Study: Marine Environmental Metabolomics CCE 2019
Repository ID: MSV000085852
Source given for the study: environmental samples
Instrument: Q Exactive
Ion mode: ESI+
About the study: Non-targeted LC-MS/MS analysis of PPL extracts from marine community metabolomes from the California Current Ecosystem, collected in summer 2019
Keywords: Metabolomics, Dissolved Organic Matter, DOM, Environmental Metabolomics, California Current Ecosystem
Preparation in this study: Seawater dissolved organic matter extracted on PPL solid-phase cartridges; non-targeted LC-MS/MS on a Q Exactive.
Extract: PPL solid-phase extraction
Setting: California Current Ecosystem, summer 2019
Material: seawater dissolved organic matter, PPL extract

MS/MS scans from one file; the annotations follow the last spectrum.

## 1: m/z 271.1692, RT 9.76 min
271.1697	100	C18H23O2+ (precursor)
213.1273	29	C15H17O+
151.0755	22	C9H11O2+
211.1122	19	C15H15O+
211.1479	19	C16H19+
109.0652	18	C7H9O+
253.1586	17	C18H21O+
183.1170	8	C14H15+
197.1326	8	C15H17+
253.1227	8
225.1641	8	C17H21+
229.1586	7	C16H21O+
185.1327	7	C14H17+
81.0705	6	C6H9+
## 2: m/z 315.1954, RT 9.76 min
315.1969	100	C20H27O3+ (precursor)
297.1856	35	C20H25O2+
255.1383	27	C17H19O2+
269.1891	25
269.1554	22	C18H21O2+
213.1278	21	C15H17O+
297.1495	20
201.1277	19	C14H17O+
237.1273	19	C17H17O+
241.1222	19	C16H17O2+
95.0859	19	C7H11+
171.1165	18	C13H15+
209.1327	18	C16H17+
227.1431	18	C16H19O+
## 3: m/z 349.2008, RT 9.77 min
229.1223	100	C15H17O2+
257.1169	69
331.1905	53	C20H27O4+
271.1695	46	C18H23O2+
211.1120	45
183.1170	43	C14H15+
201.1272	43	C14H17O+
119.0863	42	C9H11+
314.1815	41
145.1008	40	C11H13+
285.1855	37	C19H25O2+
95.0861	36	C7H11+
111.0448	35	C6H7O2+
107.0861	35	C8H11+
## 4: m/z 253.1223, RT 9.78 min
235.1119	100	C17H15O+
175.0755	82	C11H11O2+
253.1221	68	C17H17O2+ (precursor)
207.0806	10	C15H11O+
193.1015	10	C15H13+
105.0339	5	C7H5O+
220.0882	4
178.0774	3
119.0859	3
221.1542	3
207.1167	3
109.1013	2
95.0861	2
91.0549	2
## 5: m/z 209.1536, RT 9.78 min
111.1172	100	C8H15+
99.0445	35	C5H7O2+
209.1536	10	C13H21O2+ (precursor)
85.0290	2
## 6: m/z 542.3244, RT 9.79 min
184.0735	100	C5H15NO4P+
104.1075	79	C5H14NO+
86.0971	17	C5H12N+
542.3295	11	C28H49NO7P+ (precursor)
125.0002	9	C2H6O4P+
524.3141	5	C28H47NO6P+
95.0860	3
149.0963	3
93.0704	2
119.0857	2
157.1013	2
107.0859	2
105.0703	2
121.1017	2
## 7: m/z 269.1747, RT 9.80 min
195.1382	100	C12H19O2+
251.2008	80
109.1016	74	C8H13+
95.0862	52	C7H11+
93.0706	49	C7H9+
81.0705	48	C6H9+
107.0857	46	C8H11+
121.1017	44	C9H13+
209.1332	37
149.1326	37	C11H17+
227.1427	37
145.1016	32	C11H13+
135.1170	31	C10H15+
191.1434	30	C13H19O+
## 8: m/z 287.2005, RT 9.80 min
287.2008	100	C19H27O2+ (precursor)
255.1744	20	C18H23O+
227.1431	12	C16H19O+
269.1538	11
257.1901	11	C18H25O+
171.1171	9	C13H15+
157.1012	9	C12H13+
165.1277	7	C11H17O+
185.1332	7	C14H17+
213.1277	7	C15H17O+
107.0859	7	C8H11+
199.1118	7	C14H15O+
241.1586	7	C17H21O+
227.1784	6
## 9: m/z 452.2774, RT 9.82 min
311.2581	100	C19H35O3+
95.0860	14	C7H11+
81.0705	12	C6H9+
121.1012	11	C9H13+
280.2638	11	C18H34NO+
109.1017	10	C8H13+
107.0859	9	C8H11+
133.1010	9	C10H13+
93.0704	8	C7H9+
119.0857	7	C9H11+
403.1722	6
155.0103	6	C3H8O5P+
83.0862	6	C6H11+
403.2122	6
## 10: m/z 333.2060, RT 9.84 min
333.2064	100	C20H29O4+ (precursor)
315.1963	81	C20H27O3+
287.2010	51	C19H27O2+
213.1280	49	C15H17O+
171.1168	46	C13H15+
119.0859	42	C9H11+
255.1383	39	C17H19O2+
95.0861	38	C7H11+
273.1844	37
297.1858	37	C20H25O2+
227.1430	36	C16H19O+
157.1011	36	C12H13+
241.1217	35
273.1512	34
## 11: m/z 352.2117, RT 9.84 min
285.1486	100	C18H21O3+
303.1590	87
257.1537	86	C17H21O2+
275.1642	76	C17H23O3+
231.1744	50	C16H23O+
243.1743	33	C17H23O+
271.1694	33	C18H23O2+
317.1752	24	C19H25O4+
229.1584	24
239.1432	22	C17H19O+
335.1856	21	C19H27O5+
259.1692	18
261.1854	15	C17H25O2+
352.2124	15	C19H30NO5+ (precursor)
## 12: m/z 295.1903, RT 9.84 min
263.1643	100	C16H23O3+
295.1927	25	C17H27O4+ (precursor)
235.1691	13	C15H23O2+
91.0549	7	C7H7+
119.0858	5	C9H11+
175.1123	5	C12H15O+
147.1168	5	C11H15+
133.1014	4	C10H13+
93.0705	4	C7H9+
95.0862	4	C7H11+
121.1017	4
81.0706	4
161.0964	4
105.0705	4

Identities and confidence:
1 (271.1692): Ion formula C18H23O2+; adduct and structure open.
2 (315.1954): Ion formula C20H27O3+; adduct and structure open.
3 (349.2008): Likely formula C20H28O5 ([M+H]+, ion C20H29O5+).
4 (253.1223): Ion formula C17H17O2+; adduct and structure open.
5 (209.1536): Ion formula C13H21O2+; adduct and structure open.
6 (542.3244): LPC 20:5, C28H48NO7P, [M+H]+; lysophosphatidylcholine by its class-specific fragments.
7 (269.1747): Ion formula C15H25O4+; adduct and structure open.
8 (287.2005): Ion formula C19H27O2+; adduct and structure open.
9 (452.2774): LPE 16:1, C21H42NO7P, [M+H]+; lysophosphatidylethanolamine by its class-specific fragments. Double-bond position and branching are not determined.
10 (333.2060): Ion formula C20H29O4+; adduct and structure open.
11 (352.2117): Likely formula C19H26O5 ([M+NH4]+, ion C19H30NO5+).
12 (295.1903): Ion formula C17H27O4+; adduct and structure open.
